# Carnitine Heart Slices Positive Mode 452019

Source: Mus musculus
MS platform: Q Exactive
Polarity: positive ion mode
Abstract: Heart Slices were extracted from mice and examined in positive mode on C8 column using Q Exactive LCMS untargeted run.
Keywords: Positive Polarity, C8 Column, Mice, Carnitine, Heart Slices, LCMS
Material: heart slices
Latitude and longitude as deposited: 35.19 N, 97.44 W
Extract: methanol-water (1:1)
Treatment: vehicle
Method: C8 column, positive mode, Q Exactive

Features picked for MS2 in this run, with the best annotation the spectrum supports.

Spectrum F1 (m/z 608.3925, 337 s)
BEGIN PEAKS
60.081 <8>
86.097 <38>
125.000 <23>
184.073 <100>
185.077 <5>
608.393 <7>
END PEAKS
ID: Likely formula C30H58NO9P ([M+H]+, ion C30H59NO9P+). Likely class: Glycerophospholipids.
Peaks:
  608.393 C30H59NO9P+ (precursor)
  184.073 C5H15NO4P+
  125.000 C2H6O4P+
  86.097 C5H12N+
  60.081 C3H10N+

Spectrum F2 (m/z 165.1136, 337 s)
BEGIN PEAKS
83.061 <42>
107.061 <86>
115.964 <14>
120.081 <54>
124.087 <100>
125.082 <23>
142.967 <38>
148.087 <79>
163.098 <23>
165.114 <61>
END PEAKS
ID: The ion is C8H13N4+.
Peaks:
  165.114 C8H13N4+ (precursor)
  148.087 C8H10N3+
  125.082 C5H9N4+
  124.087 C6H10N3+
  107.061 C6H7N2+
  83.061 C4H7N2+

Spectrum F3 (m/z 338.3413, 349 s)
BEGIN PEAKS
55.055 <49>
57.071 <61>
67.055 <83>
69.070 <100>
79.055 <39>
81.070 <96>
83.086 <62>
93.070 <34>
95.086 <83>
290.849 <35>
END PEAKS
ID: Formula C22H43NO ([M+H]+), rings plus double bonds: 2. No structure assigned.
Peaks:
  95.086 C7H11+
  93.070 C7H9+
  83.086 C6H11+
  81.070 C6H9+
  79.055 C6H7+
  69.070 C5H9+
  67.055 C5H7+
  57.071 C4H9+
  55.055 C4H7+

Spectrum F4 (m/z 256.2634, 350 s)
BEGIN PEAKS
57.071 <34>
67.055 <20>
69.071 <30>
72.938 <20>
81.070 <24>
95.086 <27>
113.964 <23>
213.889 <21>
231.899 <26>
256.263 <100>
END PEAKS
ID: The ion is C16H34NO+.
Peaks:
  256.263 C16H34NO+ (precursor)
  95.086 C7H11+
  81.070 C6H9+
  69.071 C5H9+
  67.055 C5H7+
  57.071 C4H9+

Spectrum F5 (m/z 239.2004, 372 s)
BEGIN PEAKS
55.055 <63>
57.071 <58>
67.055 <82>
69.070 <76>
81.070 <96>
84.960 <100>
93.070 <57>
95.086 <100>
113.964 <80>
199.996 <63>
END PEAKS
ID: The ion is C15H27O2+.
Peaks:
  95.086 C7H11+
  93.070 C7H9+
  81.070 C6H9+
  69.070 C5H9+
  67.055 C5H7+
  57.071 C4H9+
  55.055 C4H7+

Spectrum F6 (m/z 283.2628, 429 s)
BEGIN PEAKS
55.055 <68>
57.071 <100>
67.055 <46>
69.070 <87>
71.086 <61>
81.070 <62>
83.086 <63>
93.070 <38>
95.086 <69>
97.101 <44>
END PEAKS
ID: C18H34O2, [M+H]+: FA 18:1 or an isomer (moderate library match). The chain is known only by its carbons and double bonds. (fatty acid).
Peaks:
  97.101 C7H13+
  95.086 C7H11+
  93.070 C7H9+
  83.086 C6H11+
  81.070 C6H9+
  71.086 C5H11+
  69.070 C5H9+
  67.055 C5H7+
  57.071 C4H9+
  55.055 C4H7+
